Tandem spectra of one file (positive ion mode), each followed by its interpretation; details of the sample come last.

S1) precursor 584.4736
[140.1071|1000 158.1178|929[C8H16NO2+] 89.0598|777[C4H9O2+] 133.0861|512[C6H13O3+] 95.0856|335[C7H11+] 97.1014|177[C7H13+] 371.2294|163 177.1122|145[C8H17O4+] 81.0703|70[C6H9+] 123.0805|63[C8H11O+] 85.1013|58[C6H13+] 97.0887|51 402.3370|47 284.0142|44 214.1814|41[C12H24NO2+] 283.1743|36 122.0968|35 290.2495|35 117.0914|35 109.1011|34 107.0854|32 141.1103|31 105.0698|31 283.2827|28 560.3494|26 135.0805|26 138.0917|25 131.0702|25]
Call: The ion is C30H66NO9+. Likely class: Organooxygen compounds. It comes off at 685 s.

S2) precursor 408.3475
[144.1021|1000[C7H14NO2+] 112.0759|810[C6H10NO+] 144.1385|344[C8H18NO+] 195.1230|184 85.0650|180[C5H9O+] 89.0599|149 126.0915|132[C7H12NO+] 133.0860|94 256.2641|72[C16H34NO+] 127.0760|50[C7H11O2+] 84.0812|49[C5H10N+] 109.1015|45[C8H13+] 109.0654|39 81.0705|36 94.0657|28 95.0494|27 126.1282|24 95.0860|22 135.0811|22]
Call: The ion is C25H46NO3+. It comes off at 699 s.

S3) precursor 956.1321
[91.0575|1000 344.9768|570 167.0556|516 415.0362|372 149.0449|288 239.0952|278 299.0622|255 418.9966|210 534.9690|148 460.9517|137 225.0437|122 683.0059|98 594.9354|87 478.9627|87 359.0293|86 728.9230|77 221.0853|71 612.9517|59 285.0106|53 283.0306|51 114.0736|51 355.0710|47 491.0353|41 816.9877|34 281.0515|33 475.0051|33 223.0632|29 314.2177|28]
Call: No annotation. It comes off at 692 s.

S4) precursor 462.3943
[200.1646|1000[C11H22NO2+] 182.1542|939[C11H20NO+] 462.3951|265[C29H52NO3+ precursor] 444.3847|177[C29H50NO2+] 426.3728|94[C29H48NO+] 81.0701|76[C6H9+] 184.1700|67[C11H22NO+] 95.0856|63[C7H11+] 135.1169|38 147.1172|37 199.1327|37 427.3571|36 93.0700|32 84.0810|30 121.1011|28 109.1013|27 105.0700|26 107.0856|24 119.0856|23 83.0858|20]
Call: The ion is C29H52NO3+. It comes off at 687 s.

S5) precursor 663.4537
[495.2664|1000[C30H40O4P+] 439.2037|583[C26H32O4P+] 551.3290|495[C34H48O4P+] 383.1411|368[C22H24O4P+] 607.3917|287[C38H56O4P+] 327.0785|207 663.4536|65[C42H64O4P+ precursor]]
Call: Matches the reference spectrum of Tris(2,4-di-tert-butylphenyl)phosphate. Formula C42H63O4P, ion [M+H]+, structure CC(C)(C)c1ccc(OP(=O)(Oc2ccc(C(C)(C)C)cc2C(C)(C)C)Oc2ccc(C(C)(C)C)cc2C(C)(C)C)c(C(C)(C)C)c1. It comes off at 701 s.

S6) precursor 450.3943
[107.0856|1000[C8H11+] 151.1118|276[C10H15O+] 169.1225|107[C10H17O2+] 133.1013|63[C10H13+] 282.2793|63[C18H36NO+] 123.1169|60[C9H15+] 168.1384|52[C10H18NO+] 95.0492|48[C6H7O+]]
Call: Tentative composition C28H52NO3+. It comes off at 688 s.

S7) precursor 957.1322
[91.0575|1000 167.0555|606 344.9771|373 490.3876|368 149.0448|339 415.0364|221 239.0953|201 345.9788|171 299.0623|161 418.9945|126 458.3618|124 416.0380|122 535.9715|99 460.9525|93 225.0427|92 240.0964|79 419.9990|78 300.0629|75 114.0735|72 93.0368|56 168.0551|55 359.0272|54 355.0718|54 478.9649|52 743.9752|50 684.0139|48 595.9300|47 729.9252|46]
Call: No confident match or formula. It comes off at 692 s.

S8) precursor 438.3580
[156.1021|1000[C8H14NO2+] 89.0599|838 239.1491|792 139.0755|735[C8H11O2+] 174.1125|617[C8H16NO3+] 133.0861|608 282.2794|384[C18H36NO+] 111.0806|273[C7H11O+] 83.0857|249[C6H11+] 95.0855|229[C7H11+] 265.2527|193[C18H33O+] 93.0701|184[C7H9+] 128.1073|178[C7H14NO+] 157.0861|165[C8H13O3+] 420.3473|164[C26H46NO3+] 402.3370|163[C26H44NO2+] 247.2423|153[C18H31+] 135.1174|150[C10H15+] 121.1013|130[C9H13+] 384.3266|130[C26H42NO+] 81.0702|130[C6H9+] 138.0913|109[C8H12NO+] 97.1013|105[C7H13+] 107.0855|103[C8H11+] 385.3107|103[C26H41O2+] 109.1014|98[C8H13+] 110.0964|92[C7H12N+] 149.1326|73[C11H17+]]
Call: Likely formula C26H47NO4 ([M+H]+, ion C26H48NO4+). It comes off at 687 s.

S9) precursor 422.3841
[89.0598|1000 133.0861|468 195.1227|435[C8H19O5+] 405.3572|339[C23H49O5+] 140.1071|223 85.1014|200[C6H13+] 158.1181|194[C8H16NO2+] 177.1122|118 107.0704|98[C4H11O3+] 95.0856|81[C7H11+] 151.0965|71[C6H15O4+] 97.1013|44[C7H13+] 158.1537|41[C9H20NO+] 87.0444|35 83.0857|33 321.9971|32 106.8822|27 111.1168|27]
Call: The ion is C23H52NO5+. Likely class: Organooxygen compounds. It comes off at 703 s.

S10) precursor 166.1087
[125.0823|1000[C5H9N4+] 166.1086|310[C7H12N5+ precursor] 124.0871|178[C6H10N3+] 149.0822|171[C7H9N4+]]
Call: The ion is C7H12N5+. It comes off at 704 s.

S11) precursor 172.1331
[154.1227|1000[C9H16NO+] 109.1013|394[C8H13+] 172.1332|328[C9H18NO2+ precursor] 137.0961|118[C9H13O+] 119.0856|104[C9H11+] 95.0856|98[C7H11+] 136.1122|70[C9H14N+] 91.0543|68[C7H7+] 93.0700|55[C7H9+] 111.1169|41 111.0805|24 81.0701|21[C6H9+] 126.1278|21[C8H16N+]]
Call: [M+H]+, C9H17NO2, NCC1(CC(=O)O)CCCCC1, gabapentin [level 2]. (Organic acids and derivatives > Carboxylic acids and derivatives). It comes off at 691 s.

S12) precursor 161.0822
[121.0636|1000[C6H7N3+•] 161.0824|925[C8H9N4+ precursor] 120.0558|587[C6H6N3+] 93.0449|188[C5H5N2+] 79.0294|165[C4H3N2+] 134.0716|135[C7H8N3+] 138.0663|123 95.0606|34 96.0444|34 119.0606|32 107.0604|29 111.0552|21 135.0662|21]
Call: The ion is C8H9N4+. It comes off at 686 s.

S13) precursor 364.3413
[82.0653|1000 89.0598|495 100.0758|441 151.0966|417[C6H15O4+] 83.0493|224[C5H7O+] 133.0861|135 347.3161|71[C20H43O4+] 85.1014|70[C6H13+] 107.0705|25]
Call: The ion is C20H46NO4+. Likely class: Organooxygen compounds. It comes off at 688 s.

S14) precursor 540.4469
[89.0598|1000 133.0860|631 200.1645|244[C11H22NO2+] 327.2021|221[C14H31O8+] 182.1542|153[C11H20NO+] 177.1121|148 201.1675|134 85.1012|102[C6H13+] 196.1696|96[C12H22NO+] 183.1577|92 523.4230|85 463.3976|44 285.2791|41[C18H37O2+] 445.3906|38 229.1805|35 97.1013|33 83.0856|31 111.1170|31 239.1487|31 283.1758|29 81.0703|29 213.1955|28 87.0443|27 107.0856|27 135.0805|26 121.1010|25 221.1384|25 95.0855|25]
Call: The ion is C28H62NO8+. It comes off at 686 s.

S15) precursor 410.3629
[172.1333|1000[C9H18NO2+] 154.1227|920[C9H16NO+] 109.1013|154[C8H13+] 137.0962|47[C9H13O+] 95.0856|30 119.0856|29 136.1123|27 111.1169|22]
Call: Likely formula C25H47NO3 ([M+H]+, ion C25H48NO3+). It comes off at 688 s.
Possible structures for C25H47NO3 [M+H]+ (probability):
- CCCCCCCCCCCCCCCC(=O)NCC1(CC(=O)O)CCCCC1 (in silico) 0.15
- 2-(hexadecanoylamino)-6-methyl-5-methylideneheptanoic acid, C=C(CCC(NC(=O)CCCCCCCCCCCCCCC)C(=O)O)C(C)C 0.05
- none of these 0.80

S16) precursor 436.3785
[172.1331|1000[C9H18NO2+] 154.1226|899[C9H16NO+] 109.1012|159[C8H13+] 137.0961|50[C9H13O+] 95.0855|33[C7H11+] 119.0855|33 418.3680|32 136.1121|26 436.3784|24[C27H50NO3+ precursor] 111.1168|23 91.0542|21]
Call: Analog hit: FA 18:1 amide of gamma-aminobutyric acid | [M+H]+ | delta +68.0626 | +C5H8. Formula C27H49NO3, [M+H]+. Treat the relationship as a lead only. It comes off at 691 s.

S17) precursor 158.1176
[95.0856|1000[C7H11+] 140.1071|877[C8H14NO+] 97.1013|466[C7H13+] 158.1178|338[C8H16NO2+ precursor] 123.0806|157[C8H11O+] 122.0965|141[C8H12N+] 112.1122|118[C7H14N+] 81.0701|116[C6H9+] 87.0555|108 79.0544|48[C6H7+] 105.0700|45[C8H9+] 97.0649|44[C6H9O+] 98.0965|38 84.0809|21 96.0807|20]
Call: The ion is C8H16NO2+. It comes off at 684 s.

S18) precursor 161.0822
[121.0636|1000[C6H7N3+•] 161.0825|964[C8H9N4+ precursor] 120.0558|553[C6H6N3+] 93.0449|197[C5H5N2+] 79.0294|171[C4H3N2+] 134.0715|145[C7H8N3+] 138.0663|117 96.0446|37 107.0605|35 119.0605|33 95.0605|31 111.0557|24 135.0665|22]
Call: The ion is C8H9N4+. It comes off at 706 s.

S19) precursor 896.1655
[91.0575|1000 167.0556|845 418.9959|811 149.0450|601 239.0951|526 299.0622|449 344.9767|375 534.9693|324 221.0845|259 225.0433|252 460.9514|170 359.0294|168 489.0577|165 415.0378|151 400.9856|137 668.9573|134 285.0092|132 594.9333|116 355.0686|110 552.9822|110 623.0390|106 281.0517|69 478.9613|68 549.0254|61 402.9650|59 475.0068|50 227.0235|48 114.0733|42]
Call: Unassigned. It comes off at 694 s.

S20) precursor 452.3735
[170.1177|1000[C9H16NO2+] 153.0913|387[C9H13O2+] 229.1436|365[C12H21O4+] 282.2794|348[C18H36NO+] 109.1013|339[C8H13+] 125.0962|293[C8H13O+] 107.0856|257[C8H11+] 89.0599|252 139.0756|251[C8H11O2+] 97.1012|243[C7H13+] 416.3521|215[C27H46NO2+] 139.1120|204[C9H15O+] 93.0700|196[C7H9+] 133.0861|188 171.1019|185[C9H15O3+] 83.0857|183[C6H11+] 95.0856|181[C7H11+] 173.1173|174[C9H17O3+] 239.1491|169 81.0701|148[C6H9+] 135.0807|143[C9H11O+] 121.1014|142[C9H13+] 434.3621|136[C27H48NO3+] 124.1123|133[C8H14N+] 265.2529|128[C18H33O+] 111.0806|125[C7H11O+] 213.1485|123[C12H21O3+] 398.3414|116[C27H44NO+]]
Call: The ion is C27H50NO4+. It comes off at 694 s.

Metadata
Source given for the study: environmental samples
Instrument: Q Exactive
Study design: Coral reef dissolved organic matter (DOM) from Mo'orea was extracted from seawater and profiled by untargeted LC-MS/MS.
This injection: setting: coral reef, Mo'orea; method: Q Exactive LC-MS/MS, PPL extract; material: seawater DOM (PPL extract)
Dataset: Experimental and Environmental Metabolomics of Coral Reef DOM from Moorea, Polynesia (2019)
